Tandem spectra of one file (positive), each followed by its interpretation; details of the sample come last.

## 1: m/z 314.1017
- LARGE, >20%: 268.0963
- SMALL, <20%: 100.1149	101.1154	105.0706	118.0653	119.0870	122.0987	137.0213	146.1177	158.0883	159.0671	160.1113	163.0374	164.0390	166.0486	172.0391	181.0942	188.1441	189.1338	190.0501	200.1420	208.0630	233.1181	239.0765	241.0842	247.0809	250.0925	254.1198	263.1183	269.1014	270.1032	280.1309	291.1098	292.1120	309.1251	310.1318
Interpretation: Ion C17H16NO5+, likely [M+H]+ of C17H15NO5; structure open. Estimated probability 0.95. Elutes at 3.6 min.
Structure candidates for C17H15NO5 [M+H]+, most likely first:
O=C(O)C(Cc1ccccc1)N1Cc2c(O)cc(O)cc2C1=O (in silico) 19%
not listed 81%
Annotated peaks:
268.0963: C16H14NO3+ (CH2O2 lost)
190.0501: C10H8NO3+
172.0391: C10H6NO2+
105.0706: C8H9+

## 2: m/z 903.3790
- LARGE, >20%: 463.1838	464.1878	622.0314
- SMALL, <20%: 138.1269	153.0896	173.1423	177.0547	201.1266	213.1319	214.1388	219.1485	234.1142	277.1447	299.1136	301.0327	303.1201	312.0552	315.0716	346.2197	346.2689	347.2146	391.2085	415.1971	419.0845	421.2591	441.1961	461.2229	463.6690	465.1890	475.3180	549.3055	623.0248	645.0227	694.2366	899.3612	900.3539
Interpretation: Composition C48H56N4NaO12+; not identified further. Another ion of the same compound would help confirm this. Estimated probability 0.95. Elutes at 3.8 min.
Annotated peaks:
177.0547: C10H9O3+

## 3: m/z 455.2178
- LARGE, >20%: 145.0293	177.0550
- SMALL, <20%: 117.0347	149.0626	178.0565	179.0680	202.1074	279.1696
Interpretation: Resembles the [M+H]+ spectrum of Diferuloyl putrescine (COc1cc(C=CC(=O)NCCCCNC(=O)C=Cc2ccc(O)c(OC)c2)ccc1O, m/z 441.2020); the precursor differs by +CH2. Formula C25H30N2O6, [M+H]+. Suggests one more CH2 (methylated form or homolog). The link is tentative. Elutes at 3.9 min.
Annotated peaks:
279.1696: C15H23N2O3+
177.0550: C10H9O3+
145.0293: C9H5O2+
117.0347: C8H5O+

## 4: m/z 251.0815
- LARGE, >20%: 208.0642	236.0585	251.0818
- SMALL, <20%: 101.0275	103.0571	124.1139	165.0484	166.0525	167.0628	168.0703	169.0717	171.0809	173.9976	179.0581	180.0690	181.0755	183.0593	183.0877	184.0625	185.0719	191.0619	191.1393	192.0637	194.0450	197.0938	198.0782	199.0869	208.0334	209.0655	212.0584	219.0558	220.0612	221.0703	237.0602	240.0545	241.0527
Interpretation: Ion C15H11N2O2+, likely [M+H]+ of C15H10N2O2; structure open. Estimated probability 0.94. Elutes at 4.1 min.
Annotated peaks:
251.0818: precursor
236.0585: C14H8N2O2+•
208.0642: C13H8N2O+•
198.0782: C12H10N2O+•
185.0719: C11H9N2O+ (C4H2O lost)
184.0625: C11H8N2O+•
181.0755: C12H9N2+ (C3H2O2 lost)
180.0690: C12H8N2+•

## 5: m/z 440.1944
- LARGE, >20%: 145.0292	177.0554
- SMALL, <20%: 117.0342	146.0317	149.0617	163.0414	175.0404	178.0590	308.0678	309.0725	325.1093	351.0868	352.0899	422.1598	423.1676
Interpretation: Not annotated. Elutes at 4.4 min.

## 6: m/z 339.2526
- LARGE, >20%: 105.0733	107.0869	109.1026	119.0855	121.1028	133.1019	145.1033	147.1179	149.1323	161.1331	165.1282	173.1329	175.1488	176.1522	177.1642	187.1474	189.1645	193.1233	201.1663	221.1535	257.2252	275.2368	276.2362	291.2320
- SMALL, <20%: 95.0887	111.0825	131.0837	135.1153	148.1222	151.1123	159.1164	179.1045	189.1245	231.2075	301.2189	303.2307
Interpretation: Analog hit: Cupressicacid | C=CC(C)(O)CCC1C(=C)CCC2C(C)(C(=O)O)CCCC12C | [M+H]+ | delta +18.0106 | +H2O. That gives C20H35O4+. The scaffold is a hypothesis. Elutes at 4.4 min.
Annotated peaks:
303.2307: C20H31O2+ (2 H2O lost)
275.2368: C19H31O+ (CH2O2 + H2O lost)
221.1535: C14H21O2+
193.1233: C12H17O2+
189.1645: C14H21+
177.1642: C13H21+
175.1488: C13H19+
173.1329: C13H17+
165.1282: C11H17O+
161.1331: C12H17+
159.1164: C12H15+
151.1123: C10H15O+
149.1323: C11H17+
147.1179: C11H15+
133.1019: C10H13+
119.0855: C9H11+

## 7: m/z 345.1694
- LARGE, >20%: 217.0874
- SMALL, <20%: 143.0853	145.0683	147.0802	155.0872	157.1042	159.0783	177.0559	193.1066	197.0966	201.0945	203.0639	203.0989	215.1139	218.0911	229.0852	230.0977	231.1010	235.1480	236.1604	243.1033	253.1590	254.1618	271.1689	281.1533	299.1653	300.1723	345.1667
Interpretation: Composition C20H25O5+; not identified further. Likely class: Prenol lipids. Estimated probability 1.00. Elutes at 4.5 min.
Annotated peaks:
345.1667: precursor
299.1653: C19H23O3+ (CH2O2 lost)
253.1590: C18H21O+ (C2H4O4 lost)
243.1033: C15H15O3+
229.0852: C14H13O3+
217.0874: C13H13O3+
177.0559: C10H9O3+
143.0853: C11H11+

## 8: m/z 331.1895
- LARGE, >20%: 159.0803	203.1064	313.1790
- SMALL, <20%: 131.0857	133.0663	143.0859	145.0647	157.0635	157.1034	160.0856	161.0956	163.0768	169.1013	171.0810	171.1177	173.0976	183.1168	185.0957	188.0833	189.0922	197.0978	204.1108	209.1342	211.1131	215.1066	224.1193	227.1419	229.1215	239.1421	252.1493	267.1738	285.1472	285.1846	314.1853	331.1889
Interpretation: Composition C20H27O4+; not identified further. Estimated probability 1.00. Elutes at 4.6 min.
Annotated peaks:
331.1889: precursor
313.1790: C20H25O3+ (H2O lost)
285.1846: C19H25O2+ (CH2O2 lost)
267.1738: C19H23O+ (CH2O2 + H2O lost)
229.1215: C15H17O2+
215.1066: C14H15O2+
211.1131: C15H15O+
203.1064: C13H15O2+
189.0922: C12H13O2+
185.0957: C13H13O+
171.0810: C12H11O+
161.0956: C11H13O+
159.0803: C11H11O+
145.0647: C10H9O+
143.0859: C11H11+

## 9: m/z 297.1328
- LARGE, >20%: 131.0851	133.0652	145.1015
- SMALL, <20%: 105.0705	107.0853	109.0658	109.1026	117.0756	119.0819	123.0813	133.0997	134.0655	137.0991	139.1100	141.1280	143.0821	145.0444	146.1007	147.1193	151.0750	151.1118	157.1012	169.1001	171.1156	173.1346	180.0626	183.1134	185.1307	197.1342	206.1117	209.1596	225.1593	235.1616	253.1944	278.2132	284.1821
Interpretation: Composition C15H21O6+; not identified further. Estimated probability 0.99. Elutes at 5.1 min.
Annotated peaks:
157.1012: C12H13+
151.1118: C10H15O+
145.1015: C11H13+
133.0652: C9H9O+
131.0851: C10H11+
123.0813: C8H11O+
109.0658: C7H9O+
107.0853: C8H11+
105.0705: C8H9+

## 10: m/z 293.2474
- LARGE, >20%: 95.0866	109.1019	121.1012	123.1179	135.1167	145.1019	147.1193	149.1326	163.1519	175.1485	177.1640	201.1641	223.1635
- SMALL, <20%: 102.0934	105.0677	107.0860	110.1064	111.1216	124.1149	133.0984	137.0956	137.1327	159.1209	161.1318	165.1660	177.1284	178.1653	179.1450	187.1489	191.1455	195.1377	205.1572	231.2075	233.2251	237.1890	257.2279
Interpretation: Composition C19H33O2+; not identified further. Estimated probability 1.00. Elutes at 5.7 min.
Structure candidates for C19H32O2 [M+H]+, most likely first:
Androstane-3,17-diol, CC12CCC3C(CCC4CC(O)CCC43C)C1CCC2O 7%
CC(=O)OC1CCC2C3CCC(C)C(C)(C)C3CCC12C 5%
not listed 88%
Annotated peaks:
257.2279: C19H29+ (2 H2O lost)
195.1377: C12H19O2+ (C7H14 lost)
177.1640: C13H21+
177.1284: C12H17O+
175.1485: C13H19+
161.1318: C12H17+
149.1326: C11H17+
145.1019: C11H13+
137.1327: C10H17+
137.0956: C9H13O+
135.1167: C10H15+
123.1179: C9H15+
121.1012: C9H13+
109.1019: C8H13+
107.0860: C8H11+
95.0866: C7H11+

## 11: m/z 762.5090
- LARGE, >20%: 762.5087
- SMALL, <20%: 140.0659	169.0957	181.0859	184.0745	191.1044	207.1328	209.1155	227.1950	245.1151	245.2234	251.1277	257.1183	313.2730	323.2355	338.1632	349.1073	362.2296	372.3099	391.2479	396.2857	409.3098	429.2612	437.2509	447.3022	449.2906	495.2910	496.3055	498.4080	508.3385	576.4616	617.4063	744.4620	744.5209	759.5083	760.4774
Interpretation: The ion is best explained as C43H73NO8P+. Elutes at 5.9 min.
Annotated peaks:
762.5087: precursor
576.4616: C35H62NO5+
508.3385: C25H51NO7P+
498.4080: C29H57NO3P+
447.3022: C27H44O3P+
429.2612: C19H42O8P+
396.2857: C23H40O5+•
391.2479: C23H35O5+
372.3099: C21H42NO4+
349.1073: C21H17O5+
338.1632: C18H27O4P+•
323.2355: C16H36O4P+
313.2730: C19H37O3+
257.1183: C16H17O3+
251.1277: C14H19O4+
245.1151: C8H22O6P+
184.0745: C5H15NO4P+
181.0859: C10H13O3+

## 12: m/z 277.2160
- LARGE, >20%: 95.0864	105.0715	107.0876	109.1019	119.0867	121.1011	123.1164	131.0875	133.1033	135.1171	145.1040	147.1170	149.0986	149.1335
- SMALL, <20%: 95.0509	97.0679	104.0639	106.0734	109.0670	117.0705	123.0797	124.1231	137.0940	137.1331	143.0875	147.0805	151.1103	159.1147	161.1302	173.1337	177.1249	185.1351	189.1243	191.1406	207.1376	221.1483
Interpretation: Composition C18H29O2+; not identified further. Estimated probability 1.00. Elutes at 6.1 min.
Annotated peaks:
207.1376: C13H19O2+ (C5H10 lost)
173.1337: C13H17+
149.1335: C11H17+
147.1170: C11H15+
147.0805: C10H11O+
137.1331: C10H17+
135.1171: C10H15+
123.1164: C9H15+
123.0797: C8H11O+
121.1011: C9H13+
119.0867: C9H11+
117.0705: C9H9+
109.1019: C8H13+
95.0864: C7H11+

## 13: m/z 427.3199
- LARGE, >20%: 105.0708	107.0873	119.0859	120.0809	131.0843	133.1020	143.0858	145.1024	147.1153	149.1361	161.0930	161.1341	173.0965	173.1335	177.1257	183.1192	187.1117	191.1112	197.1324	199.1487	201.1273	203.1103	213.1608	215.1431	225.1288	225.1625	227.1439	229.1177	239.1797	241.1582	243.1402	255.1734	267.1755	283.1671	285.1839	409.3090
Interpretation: Level 4: C28H43O3+. Elutes at 7.4 min.
Annotated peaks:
409.3090: C28H41O2+ (H2O lost)
285.1839: C19H25O2+
267.1755: C19H23O+
255.1734: C18H23O+
241.1582: C17H21O+
239.1797: C18H23+
227.1439: C16H19O+
225.1288: C16H17O+
215.1431: C15H19O+
201.1273: C14H17O+
199.1487: C15H19+
197.1324: C15H17+
187.1117: C13H15O+
173.1335: C13H17+
173.0965: C12H13O+
145.1024: C11H13+
143.0858: C11H11+
133.1020: C10H13+
119.0859: C9H11+
105.0708: C8H9+

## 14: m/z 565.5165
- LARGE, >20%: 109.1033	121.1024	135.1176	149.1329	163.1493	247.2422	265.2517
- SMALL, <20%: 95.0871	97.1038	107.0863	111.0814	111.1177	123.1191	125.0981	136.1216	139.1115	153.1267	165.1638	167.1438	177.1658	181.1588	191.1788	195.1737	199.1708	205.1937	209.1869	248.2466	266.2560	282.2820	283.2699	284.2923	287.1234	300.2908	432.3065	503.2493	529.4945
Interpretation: Composition C36H69O4+; not identified further. Likely class: Fatty Acyls. Estimated probability 1.00. Elutes at 7.8 min.
Annotated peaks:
265.2517: C18H33O+
247.2422: C18H31+
195.1737: C13H23O+
191.1788: C14H23+
181.1588: C12H21O+
167.1438: C11H19O+
165.1638: C12H21+
163.1493: C12H19+
153.1267: C10H17O+
149.1329: C11H17+
139.1115: C9H15O+
135.1176: C10H15+
121.1024: C9H13+
111.1177: C8H15+
111.0814: C7H11O+
107.0863: C8H11+

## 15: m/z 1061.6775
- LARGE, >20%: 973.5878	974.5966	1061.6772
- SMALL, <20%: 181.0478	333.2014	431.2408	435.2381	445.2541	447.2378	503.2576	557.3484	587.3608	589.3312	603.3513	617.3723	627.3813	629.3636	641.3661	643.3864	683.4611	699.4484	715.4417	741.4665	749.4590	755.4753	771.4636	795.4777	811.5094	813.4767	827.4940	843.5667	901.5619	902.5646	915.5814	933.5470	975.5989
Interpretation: Unknown. Elutes at 8.2 min.

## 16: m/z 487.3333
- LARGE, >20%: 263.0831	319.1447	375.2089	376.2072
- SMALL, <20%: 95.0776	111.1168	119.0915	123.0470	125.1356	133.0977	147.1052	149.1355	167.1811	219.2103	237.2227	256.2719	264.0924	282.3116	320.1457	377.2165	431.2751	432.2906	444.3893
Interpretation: Ion C30H48O3P+, likely [M+H]+ of C30H47O3P; structure open. Likely class: Benzene and substituted derivatives. Estimated probability 0.94. Elutes at 8.6 min.
Structure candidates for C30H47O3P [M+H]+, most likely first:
CCP(=O)(Oc1ccc(C(C)(C)C)cc1C(C)(C)C)Oc1ccc(C(C)(C)C)cc1C(C)(C)C (in silico) 8%
bis(2,4-ditert-butyl-6-methylphenyl) hydrogen phosphite, Cc1cc(C(C)(C)C)cc(C(C)(C)C)c1OP(O)Oc1c(C)cc(C(C)(C)C)cc1C(C)(C)C 6%
bis(2,4-ditert-butylphenyl) ethyl phosphite, CCOP(Oc1ccc(C(C)(C)C)cc1C(C)(C)C)Oc1ccc(C(C)(C)C)cc1C(C)(C)C 4%
bis(2,6-ditert-butyl-4-methylphenyl) hydrogen phosphite, Cc1cc(C(C)(C)C)c(OP(O)Oc2c(C(C)(C)C)cc(C)cc2C(C)(C)C)c(C(C)(C)C)c1 4%
not listed 78%
Annotated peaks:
375.2089: C22H32O3P+
319.1447: C18H24O3P+
263.0831: C14H16O3P+

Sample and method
Organism: Trachymyrmex septentrionalis fungus garden with fungus
Instrument: maXis
This injection: extract: dichloromethane-methanol 2:1; material: fungus garden; method: C18 reverse phase, ESI positive, maXis Q-TOF; strain: JKS1884
Project: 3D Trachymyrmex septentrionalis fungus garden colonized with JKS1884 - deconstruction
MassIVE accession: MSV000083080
